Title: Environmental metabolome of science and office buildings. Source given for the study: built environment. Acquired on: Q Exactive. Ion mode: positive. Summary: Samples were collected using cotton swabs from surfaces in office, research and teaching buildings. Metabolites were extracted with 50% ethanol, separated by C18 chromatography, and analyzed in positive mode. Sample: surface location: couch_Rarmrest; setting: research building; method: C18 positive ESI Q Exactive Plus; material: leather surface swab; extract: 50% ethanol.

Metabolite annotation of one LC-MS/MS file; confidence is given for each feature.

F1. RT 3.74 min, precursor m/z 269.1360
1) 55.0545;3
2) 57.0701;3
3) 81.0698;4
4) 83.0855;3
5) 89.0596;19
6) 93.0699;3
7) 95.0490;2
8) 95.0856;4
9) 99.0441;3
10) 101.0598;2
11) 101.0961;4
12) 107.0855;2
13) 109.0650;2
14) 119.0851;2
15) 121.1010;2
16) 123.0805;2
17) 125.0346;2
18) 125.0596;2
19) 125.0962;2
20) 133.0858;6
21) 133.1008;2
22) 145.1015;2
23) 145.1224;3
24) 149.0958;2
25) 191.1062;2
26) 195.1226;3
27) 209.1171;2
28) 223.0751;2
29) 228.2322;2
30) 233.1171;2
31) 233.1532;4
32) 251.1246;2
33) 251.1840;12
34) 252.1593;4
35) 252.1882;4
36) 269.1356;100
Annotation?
Likely formula C12H22O5 ([M+Na]+, ion C12H22NaO5+). This ion alone may not settle the call. Confidence 0.92.
Peak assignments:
  55.0545 C4H7+
  57.0701 C4H9+
  81.0698 C6H9+
  83.0855 C6H11+
  89.0596 C4H9O2+
  93.0699 C7H9+
  95.0490 C6H7O+
  95.0856 C7H11+
  99.0441 C5H7O2+
  101.0598 C5H9O2+
  101.0961 C6H13O+
  107.0855 C8H11+
  109.0650 C7H9O+
  119.0851 C9H11+
  121.1010 C9H13+
  123.0805 C8H11O+
  125.0596 C7H9O2+
  125.0962 C8H13O+
  133.0858 C6H13O3+
  133.1008 C10H13+
  145.1015 C11H13+
  145.1224 C8H17O2+
  149.0958 C10H13O+
  191.1062 C12H15O2+
  195.1226 C8H19O5+
  209.1171 C12H17O3+
  251.1246 C12H20NaO4+
  269.1356 C12H22NaO5+ (precursor)

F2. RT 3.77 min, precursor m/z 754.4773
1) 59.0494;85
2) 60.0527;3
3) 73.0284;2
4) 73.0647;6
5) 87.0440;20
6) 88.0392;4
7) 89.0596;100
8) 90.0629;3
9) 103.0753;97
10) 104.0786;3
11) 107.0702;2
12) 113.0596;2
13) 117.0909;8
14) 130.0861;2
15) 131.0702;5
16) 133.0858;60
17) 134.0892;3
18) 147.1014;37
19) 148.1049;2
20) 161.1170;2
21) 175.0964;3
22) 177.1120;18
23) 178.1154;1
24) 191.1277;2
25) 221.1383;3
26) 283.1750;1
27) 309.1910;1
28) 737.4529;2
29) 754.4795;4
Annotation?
Likely formula C33H68O17 ([M+NH4]+, ion C33H72NO17+). Confidence 0.91.
Possible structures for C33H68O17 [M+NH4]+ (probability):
  COCCOCCOCCOCCOCCOCCOCCOCCOCCOCCOCCOCCOCCOCCOCCOCCO 0.49
  OCCCOCCOCCOCCOCCOCCOCCOCCOCCOCCOCCOCCOCCOCCOCCOCCO 0.06
  not listed 0.45
Peak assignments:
  59.0494 C3H7O+
  73.0647 C4H9O+
  87.0440 C4H7O2+
  89.0596 C4H9O2+
  103.0753 C5H11O2+
  117.0909 C6H13O2+
  131.0702 C6H11O3+
  133.0858 C6H13O3+
  147.1014 C7H15O3+
  177.1120 C8H17O4+
  754.4795 C33H72NO17+ (precursor)

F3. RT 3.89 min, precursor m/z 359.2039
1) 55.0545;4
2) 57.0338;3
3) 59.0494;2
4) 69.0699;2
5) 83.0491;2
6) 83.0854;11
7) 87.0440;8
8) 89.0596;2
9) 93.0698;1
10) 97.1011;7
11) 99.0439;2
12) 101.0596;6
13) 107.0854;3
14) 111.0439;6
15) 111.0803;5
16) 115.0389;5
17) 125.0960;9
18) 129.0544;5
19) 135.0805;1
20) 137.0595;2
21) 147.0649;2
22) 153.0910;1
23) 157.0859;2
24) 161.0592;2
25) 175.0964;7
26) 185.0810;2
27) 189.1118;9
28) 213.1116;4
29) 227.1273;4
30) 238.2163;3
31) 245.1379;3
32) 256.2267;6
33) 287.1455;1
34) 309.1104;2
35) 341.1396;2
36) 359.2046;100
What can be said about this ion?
Likely formula C16H32O7 ([M+Na]+, ion C16H32NaO7+). This ion alone may not settle the call. Confidence 0.91.
Peak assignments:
  55.0545 C4H7+
  57.0338 C3H5O+
  59.0494 C3H7O+
  69.0699 C5H9+
  83.0491 C5H7O+
  83.0854 C6H11+
  87.0440 C4H7O2+
  89.0596 C4H9O2+
  93.0698 C7H9+
  97.1011 C7H13+
  99.0439 C5H7O2+
  101.0596 C5H9O2+
  107.0854 C8H11+
  111.0439 C6H7O2+
  111.0803 C7H11O+
  115.0389 C5H7O3+
  125.0960 C8H13O+
  129.0544 C6H9O3+
  135.0805 C9H11O+
  137.0595 C8H9O2+
  147.0649 C6H11O4+
  153.0910 C9H13O2+
  157.0859 C8H13O3+
  161.0592 C10H9O2+
  175.0964 C8H15O4+
  185.0810 C9H13O4+
  189.1118 C9H17O4+
  245.1379 C12H21O5+
  287.1455 C12H24NaO6+
  359.2046 C16H32NaO7+ (precursor)

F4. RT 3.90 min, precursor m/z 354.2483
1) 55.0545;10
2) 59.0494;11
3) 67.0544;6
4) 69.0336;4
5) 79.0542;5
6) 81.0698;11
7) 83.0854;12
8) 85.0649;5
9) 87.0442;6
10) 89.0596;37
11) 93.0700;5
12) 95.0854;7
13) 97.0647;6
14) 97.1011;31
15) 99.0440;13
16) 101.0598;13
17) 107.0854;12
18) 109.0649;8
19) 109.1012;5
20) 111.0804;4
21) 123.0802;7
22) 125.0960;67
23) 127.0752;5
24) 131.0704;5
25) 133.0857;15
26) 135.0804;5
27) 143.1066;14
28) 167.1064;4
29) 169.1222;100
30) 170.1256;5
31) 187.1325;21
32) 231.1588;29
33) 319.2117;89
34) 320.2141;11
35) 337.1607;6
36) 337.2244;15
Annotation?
Likely formula C16H32O7 ([M+NH4]+, ion C16H36NO7+). Confidence 0.97.
Peak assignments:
  55.0545 C4H7+
  59.0494 C3H7O+
  67.0544 C5H7+
  69.0336 C4H5O+
  79.0542 C6H7+
  81.0698 C6H9+
  83.0854 C6H11+
  85.0649 C5H9O+
  87.0442 C4H7O2+
  89.0596 C4H9O2+
  93.0700 C7H9+
  95.0854 C7H11+
  97.0647 C6H9O+
  97.1011 C7H13+
  99.0440 C5H7O2+
  101.0598 C5H9O2+
  107.0854 C8H11+
  109.0649 C7H9O+
  109.1012 C8H13+
  111.0804 C7H11O+
  123.0802 C8H11O+
  125.0960 C8H13O+
  127.0752 C7H11O2+
  131.0704 C6H11O3+
  133.0857 C6H13O3+
  135.0804 C9H11O+
  143.1066 C8H15O2+
  167.1064 C10H15O2+
  169.1222 C10H17O2+
  187.1325 C10H19O3+
  319.2117 C16H31O6+

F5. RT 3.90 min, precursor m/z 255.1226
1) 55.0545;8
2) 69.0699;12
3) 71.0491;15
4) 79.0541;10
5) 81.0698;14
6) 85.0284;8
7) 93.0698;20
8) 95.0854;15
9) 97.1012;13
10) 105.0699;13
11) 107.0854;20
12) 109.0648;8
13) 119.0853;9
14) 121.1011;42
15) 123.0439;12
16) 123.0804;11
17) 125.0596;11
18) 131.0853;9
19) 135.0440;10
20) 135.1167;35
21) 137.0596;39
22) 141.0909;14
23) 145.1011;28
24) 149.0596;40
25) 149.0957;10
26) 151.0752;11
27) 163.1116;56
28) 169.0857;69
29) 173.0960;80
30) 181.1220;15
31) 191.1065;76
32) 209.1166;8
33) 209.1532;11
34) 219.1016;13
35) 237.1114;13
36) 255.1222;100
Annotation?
Likely formula C13H18O5 ([M+H]+, ion C13H19O5+). Confidence 0.84.
Peak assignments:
  55.0545 C4H7+
  69.0699 C5H9+
  71.0491 C4H7O+
  79.0541 C6H7+
  81.0698 C6H9+
  85.0284 C4H5O2+
  93.0698 C7H9+
  95.0854 C7H11+
  97.1012 C7H13+
  105.0699 C8H9+
  107.0854 C8H11+
  109.0648 C7H9O+
  119.0853 C9H11+
  121.1011 C9H13+
  123.0439 C7H7O2+
  123.0804 C8H11O+
  125.0596 C7H9O2+
  131.0853 C10H11+
  135.0440 C8H7O2+
  135.1167 C10H15+
  137.0596 C8H9O2+
  141.0909 C8H13O2+
  145.1011 C11H13+
  149.0596 C9H9O2+
  149.0957 C10H13O+
  151.0752 C9H11O2+
  163.1116 C11H15O+
  169.0857 C9H13O3+
  173.0960 C12H13O+
  181.1220 C11H17O2+
  191.1065 C12H15O2+
  209.1166 C12H17O3+
  219.1016 C13H15O3+
  237.1114 C13H17O4+
  255.1222 C13H19O5+ (precursor)

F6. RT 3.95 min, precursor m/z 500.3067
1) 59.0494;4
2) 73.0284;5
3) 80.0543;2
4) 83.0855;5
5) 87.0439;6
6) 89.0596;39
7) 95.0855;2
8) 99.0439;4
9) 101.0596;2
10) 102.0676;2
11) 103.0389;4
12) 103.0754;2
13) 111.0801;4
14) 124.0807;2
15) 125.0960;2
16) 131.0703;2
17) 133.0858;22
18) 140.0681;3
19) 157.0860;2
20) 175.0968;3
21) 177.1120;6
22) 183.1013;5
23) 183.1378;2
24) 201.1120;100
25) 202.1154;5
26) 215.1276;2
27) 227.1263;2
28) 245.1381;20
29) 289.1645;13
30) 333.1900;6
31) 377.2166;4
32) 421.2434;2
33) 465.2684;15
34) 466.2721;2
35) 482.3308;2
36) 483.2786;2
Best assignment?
Likely formula C22H42O11 ([M+NH4]+, ion C22H46NO11+). Confidence 0.94.
Peak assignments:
  73.0284 C3H5O2+
  83.0855 C6H11+
  87.0439 C4H7O2+
  89.0596 C4H9O2+
  99.0439 C5H7O2+
  133.0858 C6H13O3+
  177.1120 C8H17O4+
  183.1013 C10H15O3+
  201.1120 C10H17O4+
  245.1381 C12H21O5+
  465.2684 C22H41O10+

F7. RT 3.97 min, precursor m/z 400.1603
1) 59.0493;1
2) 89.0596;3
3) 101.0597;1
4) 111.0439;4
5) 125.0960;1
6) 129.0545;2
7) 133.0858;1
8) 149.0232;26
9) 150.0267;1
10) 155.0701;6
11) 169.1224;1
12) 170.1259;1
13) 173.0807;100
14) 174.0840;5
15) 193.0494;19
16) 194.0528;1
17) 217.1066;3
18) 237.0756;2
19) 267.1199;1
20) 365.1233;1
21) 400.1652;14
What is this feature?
Likely formula C18H22O9 ([M+NH4]+, ion C18H26NO9+). Confidence 0.96.
Peak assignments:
  111.0439 C6H7O2+
  149.0232 C8H5O3+
  155.0701 C8H11O3+
  173.0807 C8H13O4+
  193.0494 C10H9O4+

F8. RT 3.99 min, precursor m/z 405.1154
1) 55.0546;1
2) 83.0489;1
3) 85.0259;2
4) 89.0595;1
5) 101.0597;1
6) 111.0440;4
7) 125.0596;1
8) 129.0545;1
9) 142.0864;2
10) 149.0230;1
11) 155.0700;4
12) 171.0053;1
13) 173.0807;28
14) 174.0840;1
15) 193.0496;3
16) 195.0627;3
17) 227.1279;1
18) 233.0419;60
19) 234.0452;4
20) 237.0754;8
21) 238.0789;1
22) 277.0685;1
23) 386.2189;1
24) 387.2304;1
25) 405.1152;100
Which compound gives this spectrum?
Likely formula C18H22O9 ([M+Na]+, ion C18H22NaO9+). Confidence 0.96.
Peak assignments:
  111.0440 C6H7O2+
  155.0700 C8H11O3+
  173.0807 C8H13O4+
  193.0496 C10H9O4+
  195.0627 C8H12NaO4+
  233.0419 C10H10NaO5+
  237.0754 C12H13O5+
  405.1152 C18H22NaO9+ (precursor)

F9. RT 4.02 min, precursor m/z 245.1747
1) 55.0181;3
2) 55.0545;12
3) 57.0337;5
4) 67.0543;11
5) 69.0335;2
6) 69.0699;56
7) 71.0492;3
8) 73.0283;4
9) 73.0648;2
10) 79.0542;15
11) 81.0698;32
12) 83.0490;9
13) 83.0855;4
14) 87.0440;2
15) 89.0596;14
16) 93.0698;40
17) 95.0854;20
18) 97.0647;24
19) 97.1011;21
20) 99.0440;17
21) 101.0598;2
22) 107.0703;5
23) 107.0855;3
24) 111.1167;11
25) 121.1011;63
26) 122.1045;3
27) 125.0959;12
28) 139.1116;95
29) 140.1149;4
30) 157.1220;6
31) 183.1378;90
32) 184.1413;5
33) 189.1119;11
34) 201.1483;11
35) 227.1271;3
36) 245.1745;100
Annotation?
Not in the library, but it fragments like Allyl hexanoate (C=CCOC(=O)CCCCC) offset by +88.0524 = +C4H8O2. So [M+H]+ of C13H24O4. The scaffold is a hypothesis.
Peak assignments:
  55.0181 C3H3O+
  55.0545 C4H7+
  57.0337 C3H5O+
  67.0543 C5H7+
  69.0335 C4H5O+
  69.0699 C5H9+
  71.0492 C4H7O+
  73.0648 C4H9O+
  79.0542 C6H7+
  81.0698 C6H9+
  83.0490 C5H7O+
  83.0855 C6H11+
  87.0440 C4H7O2+
  93.0698 C7H9+
  95.0854 C7H11+
  97.0647 C6H9O+
  97.1011 C7H13+
  99.0440 C5H7O2+
  101.0598 C5H9O2+
  111.1167 C8H15+
  121.1011 C9H13+
  139.1116 C9H15O+
  157.1220 C9H17O2+
  183.1378 C11H19O2+
  189.1119 C9H17O4+
  245.1745 C13H25O4+ (precursor)

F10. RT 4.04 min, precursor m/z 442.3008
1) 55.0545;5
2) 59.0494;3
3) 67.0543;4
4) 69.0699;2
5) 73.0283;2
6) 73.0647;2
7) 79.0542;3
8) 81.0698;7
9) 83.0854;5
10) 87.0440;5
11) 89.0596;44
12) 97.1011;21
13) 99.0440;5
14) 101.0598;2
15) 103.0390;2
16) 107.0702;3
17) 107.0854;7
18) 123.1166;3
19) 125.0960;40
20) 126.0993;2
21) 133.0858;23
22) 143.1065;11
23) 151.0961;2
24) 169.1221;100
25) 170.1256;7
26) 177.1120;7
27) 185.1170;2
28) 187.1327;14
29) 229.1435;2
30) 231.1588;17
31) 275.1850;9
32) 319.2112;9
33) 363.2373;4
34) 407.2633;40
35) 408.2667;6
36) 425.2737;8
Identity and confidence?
Likely formula C20H40O9 ([M+NH4]+, ion C20H44NO9+). Confidence 0.98.
Peak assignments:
  55.0545 C4H7+
  67.0543 C5H7+
  81.0698 C6H9+
  83.0854 C6H11+
  87.0440 C4H7O2+
  89.0596 C4H9O2+
  97.1011 C7H13+
  99.0440 C5H7O2+
  107.0854 C8H11+
  125.0960 C8H13O+
  133.0858 C6H13O3+
  143.1065 C8H15O2+
  169.1221 C10H17O2+
  177.1120 C8H17O4+
  187.1327 C10H19O3+
  231.1588 C12H23O4+
  407.2633 C20H39O8+
  425.2737 C20H41O9+

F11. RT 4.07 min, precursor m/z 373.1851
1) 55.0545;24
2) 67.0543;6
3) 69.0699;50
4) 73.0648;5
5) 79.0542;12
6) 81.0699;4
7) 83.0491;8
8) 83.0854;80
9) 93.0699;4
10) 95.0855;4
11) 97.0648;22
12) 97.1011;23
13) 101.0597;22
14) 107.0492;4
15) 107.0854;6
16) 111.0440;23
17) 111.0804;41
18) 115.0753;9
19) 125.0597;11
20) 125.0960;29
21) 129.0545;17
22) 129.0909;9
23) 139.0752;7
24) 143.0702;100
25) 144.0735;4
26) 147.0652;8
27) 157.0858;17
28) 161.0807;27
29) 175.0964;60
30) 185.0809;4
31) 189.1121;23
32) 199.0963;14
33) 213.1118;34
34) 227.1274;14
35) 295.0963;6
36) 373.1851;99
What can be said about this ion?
The ion is best explained as C18H29O8+.
Peak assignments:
  55.0545 C4H7+
  67.0543 C5H7+
  69.0699 C5H9+
  73.0648 C4H9O+
  79.0542 C6H7+
  81.0699 C6H9+
  83.0491 C5H7O+
  83.0854 C6H11+
  93.0699 C7H9+
  97.0648 C6H9O+
  97.1011 C7H13+
  101.0597 C5H9O2+
  107.0492 C7H7O+
  107.0854 C8H11+
  111.0440 C6H7O2+
  111.0804 C7H11O+
  115.0753 C6H11O2+
  125.0597 C7H9O2+
  125.0960 C8H13O+
  129.0545 C6H9O3+
  129.0909 C7H13O2+
  139.0752 C8H11O2+
  143.0702 C7H11O3+
  147.0652 C6H11O4+
  157.0858 C8H13O3+
  161.0807 C7H13O4+
  175.0964 C8H15O4+
  185.0809 C9H13O4+
  189.1121 C9H17O4+
  199.0963 C10H15O4+
  213.1118 C11H17O4+
  227.1274 C12H19O4+
  373.1851 C18H29O8+ (precursor)

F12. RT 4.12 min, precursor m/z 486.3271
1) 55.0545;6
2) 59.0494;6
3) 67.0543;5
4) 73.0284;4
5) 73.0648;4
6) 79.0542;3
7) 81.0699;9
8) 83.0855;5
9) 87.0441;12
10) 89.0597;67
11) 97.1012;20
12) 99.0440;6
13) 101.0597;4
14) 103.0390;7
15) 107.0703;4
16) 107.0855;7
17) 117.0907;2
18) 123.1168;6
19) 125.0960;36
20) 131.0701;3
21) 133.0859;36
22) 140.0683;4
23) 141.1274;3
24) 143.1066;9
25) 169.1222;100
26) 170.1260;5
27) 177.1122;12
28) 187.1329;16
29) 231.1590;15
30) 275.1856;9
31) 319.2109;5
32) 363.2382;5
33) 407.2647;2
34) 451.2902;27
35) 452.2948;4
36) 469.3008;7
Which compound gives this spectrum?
Likely formula C22H44O10 ([M+NH4]+, ion C22H48NO10+). Confidence 0.98.
Peak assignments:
  55.0545 C4H7+
  59.0494 C3H7O+
  67.0543 C5H7+
  73.0284 C3H5O2+
  81.0699 C6H9+
  83.0855 C6H11+
  87.0441 C4H7O2+
  89.0597 C4H9O2+
  97.1012 C7H13+
  99.0440 C5H7O2+
  103.0390 C4H7O3+
  107.0855 C8H11+
  123.1168 C9H15+
  125.0960 C8H13O+
  133.0859 C6H13O3+
  143.1066 C8H15O2+
  169.1222 C10H17O2+
  177.1122 C8H17O4+
  187.1329 C10H19O3+
  231.1590 C12H23O4+
  451.2902 C22H43O9+
  469.3008 C22H45O10+

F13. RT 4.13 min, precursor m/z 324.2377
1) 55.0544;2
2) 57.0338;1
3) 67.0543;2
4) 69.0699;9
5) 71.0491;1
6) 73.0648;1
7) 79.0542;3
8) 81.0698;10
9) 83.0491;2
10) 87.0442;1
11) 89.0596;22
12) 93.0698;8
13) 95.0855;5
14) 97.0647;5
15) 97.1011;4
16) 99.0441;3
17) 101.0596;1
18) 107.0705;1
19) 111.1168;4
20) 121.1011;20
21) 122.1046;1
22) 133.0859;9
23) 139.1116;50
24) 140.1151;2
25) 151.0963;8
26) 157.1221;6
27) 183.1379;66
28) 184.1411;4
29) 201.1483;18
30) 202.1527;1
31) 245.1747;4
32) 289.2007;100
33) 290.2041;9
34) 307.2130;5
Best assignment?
Likely formula C15H30O6 ([M+NH4]+, ion C15H34NO6+). Likely class: Fatty Acyls. Confidence 0.99.
Possible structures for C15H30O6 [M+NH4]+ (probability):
  O=C(CCCCCCCCO)OCCOCCOCCO (in silico) 0.07
  O=C(O)CCCCCCCCOCCOCCOCCO (in silico) 0.03
  not listed 0.90
Peak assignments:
  69.0699 C5H9+
  81.0698 C6H9+
  89.0596 C4H9O2+
  93.0698 C7H9+
  95.0855 C7H11+
  97.0647 C6H9O+
  97.1011 C7H13+
  111.1168 C8H15+
  121.1011 C9H13+
  133.0859 C6H13O3+
  139.1116 C9H15O+
  151.0963 C6H15O4+
  157.1221 C9H17O2+
  245.1747 C13H25O4+
  289.2007 C15H29O5+

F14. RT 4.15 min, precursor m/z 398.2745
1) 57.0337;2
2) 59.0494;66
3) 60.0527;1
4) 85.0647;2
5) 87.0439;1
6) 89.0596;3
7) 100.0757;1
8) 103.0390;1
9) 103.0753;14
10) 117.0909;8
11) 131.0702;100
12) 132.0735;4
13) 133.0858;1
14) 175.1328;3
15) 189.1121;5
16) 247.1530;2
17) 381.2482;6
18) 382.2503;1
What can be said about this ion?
Likely formula C18H36O8 ([M+NH4]+, ion C18H40NO8+). Likely class: Organooxygen compounds. Confidence 0.99.
Possible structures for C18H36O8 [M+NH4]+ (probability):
  CC(O)COC(C)COC(C)COC(C)COC(C)COC(C)C(=O)O (in silico) 0.20
  CC(O)COC(C)COC(C)COC(C)C(=O)OC(C)COC(C)CO 0.03
  not listed 0.77
Peak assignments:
  59.0494 C3H7O+
  103.0753 C5H11O2+
  117.0909 C6H13O2+
  131.0702 C6H11O3+
  189.1121 C9H17O4+
  381.2482 C18H37O8+

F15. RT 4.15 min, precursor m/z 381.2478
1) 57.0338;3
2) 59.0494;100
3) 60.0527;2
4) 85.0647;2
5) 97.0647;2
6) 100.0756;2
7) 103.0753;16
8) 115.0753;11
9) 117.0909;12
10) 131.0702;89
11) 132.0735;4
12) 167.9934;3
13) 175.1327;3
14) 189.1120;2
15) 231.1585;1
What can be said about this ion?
Likely formula C18H36O8 ([M+H]+, ion C18H37O8+). Likely class: Organooxygen compounds. Confidence 0.96.
Possible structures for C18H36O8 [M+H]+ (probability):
  CC(O)COC(C)COC(C)COC(C)COC(C)COC(C)C(=O)O (in silico) 0.18
  CC(O)COC(C)COC(C)COC(C)C(=O)OC(C)COC(C)CO 0.05
  CC(O)COC(C)COC(C)COC(C)COC(C)COCCC(=O)O 0.03
  not listed 0.74
Peak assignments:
  59.0494 C3H7O+
  103.0753 C5H11O2+
  115.0753 C6H11O2+
  117.0909 C6H13O2+
  131.0702 C6H11O3+

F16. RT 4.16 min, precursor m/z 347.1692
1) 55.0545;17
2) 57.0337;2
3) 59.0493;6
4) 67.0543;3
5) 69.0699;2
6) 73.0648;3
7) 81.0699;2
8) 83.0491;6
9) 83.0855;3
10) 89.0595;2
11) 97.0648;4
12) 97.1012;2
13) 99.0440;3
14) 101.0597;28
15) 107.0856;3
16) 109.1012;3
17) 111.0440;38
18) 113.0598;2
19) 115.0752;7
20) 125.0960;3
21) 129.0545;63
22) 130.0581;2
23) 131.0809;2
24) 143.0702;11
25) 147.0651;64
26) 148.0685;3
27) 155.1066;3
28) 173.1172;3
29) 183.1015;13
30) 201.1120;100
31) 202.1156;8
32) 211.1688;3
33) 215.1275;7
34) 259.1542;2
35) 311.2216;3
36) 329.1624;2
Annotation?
Ion formula probably C16H27O8+. Confidence 0.60.
Peak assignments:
  55.0545 C4H7+
  59.0493 C3H7O+
  83.0491 C5H7O+
  97.0648 C6H9O+
  101.0597 C5H9O2+
  111.0440 C6H7O2+
  115.0752 C6H11O2+
  129.0545 C6H9O3+
  143.0702 C7H11O3+
  147.0651 C6H11O4+
  183.1015 C10H15O3+
  201.1120 C10H17O4+
  215.1275 C11H19O4+

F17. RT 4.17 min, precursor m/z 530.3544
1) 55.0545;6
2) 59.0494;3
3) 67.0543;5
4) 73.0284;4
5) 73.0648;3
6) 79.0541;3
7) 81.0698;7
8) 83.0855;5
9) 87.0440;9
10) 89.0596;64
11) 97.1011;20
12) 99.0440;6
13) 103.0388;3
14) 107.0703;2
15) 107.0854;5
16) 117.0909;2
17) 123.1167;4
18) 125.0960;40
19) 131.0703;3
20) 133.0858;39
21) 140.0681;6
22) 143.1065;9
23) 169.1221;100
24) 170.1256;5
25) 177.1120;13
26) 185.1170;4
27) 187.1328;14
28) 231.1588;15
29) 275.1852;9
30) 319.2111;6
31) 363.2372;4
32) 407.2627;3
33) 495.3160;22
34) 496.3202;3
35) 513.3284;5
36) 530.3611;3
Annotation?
Likely formula C24H48O11 ([M+NH4]+, ion C24H52NO11+). Confidence 0.98.
Peak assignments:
  55.0545 C4H7+
  67.0543 C5H7+
  81.0698 C6H9+
  83.0855 C6H11+
  87.0440 C4H7O2+
  89.0596 C4H9O2+
  97.1011 C7H13+
  99.0440 C5H7O2+
  107.0854 C8H11+
  123.1167 C9H15+
  125.0960 C8H13O+
  133.0858 C6H13O3+
  143.1065 C8H15O2+
  169.1221 C10H17O2+
  177.1120 C8H17O4+
  187.1328 C10H19O3+
  231.1588 C12H23O4+
  275.1852 C14H27O5+
  495.3160 C24H47O10+
  513.3284 C24H49O11+

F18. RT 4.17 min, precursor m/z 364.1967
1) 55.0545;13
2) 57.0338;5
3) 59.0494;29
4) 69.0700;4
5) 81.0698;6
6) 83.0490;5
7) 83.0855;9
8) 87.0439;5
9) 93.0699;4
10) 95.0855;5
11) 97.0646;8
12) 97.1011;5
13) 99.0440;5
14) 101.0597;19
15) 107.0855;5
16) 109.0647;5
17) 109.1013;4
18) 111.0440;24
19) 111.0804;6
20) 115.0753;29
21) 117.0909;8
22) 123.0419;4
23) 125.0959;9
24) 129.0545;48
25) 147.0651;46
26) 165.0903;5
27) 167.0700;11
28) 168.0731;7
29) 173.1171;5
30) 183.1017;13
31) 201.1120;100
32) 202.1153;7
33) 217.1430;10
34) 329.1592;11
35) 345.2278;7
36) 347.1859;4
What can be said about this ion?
Likely formula C16H26O8 ([M+NH4]+, ion C16H30NO8+). Confidence 0.94.
Possible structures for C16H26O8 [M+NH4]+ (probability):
  6-[4-(5-carboxypentanoyloxy)butoxy]-6-oxohexanoic acid, O=C(O)CCCCC(=O)OCCCCOC(=O)CCCCC(=O)O 0.15
  6-[3-(5-carboxypentanoyloxy)butoxy]-6-oxohexanoic acid, CC(CCOC(=O)CCCCC(=O)O)OC(=O)CCCCC(=O)O 0.05
  not listed 0.80
Peak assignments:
  55.0545 C4H7+
  57.0338 C3H5O+
  59.0494 C3H7O+
  69.0700 C5H9+
  81.0698 C6H9+
  83.0490 C5H7O+
  83.0855 C6H11+
  87.0439 C4H7O2+
  93.0699 C7H9+
  95.0855 C7H11+
  97.0646 C6H9O+
  97.1011 C7H13+
  99.0440 C5H7O2+
  101.0597 C5H9O2+
  107.0855 C8H11+
  109.0647 C7H9O+
  109.1013 C8H13+
  111.0440 C6H7O2+
  111.0804 C7H11O+
  115.0753 C6H11O2+
  117.0909 C6H13O2+
  125.0959 C8H13O+
  129.0545 C6H9O3+
  147.0651 C6H11O4+
  165.0903 C10H13O2+
  167.0700 C9H11O3+
  173.1171 C9H17O3+
  183.1017 C10H15O3+
  201.1120 C10H17O4+
  217.1430 C11H21O4+
  329.1592 C16H25O7+
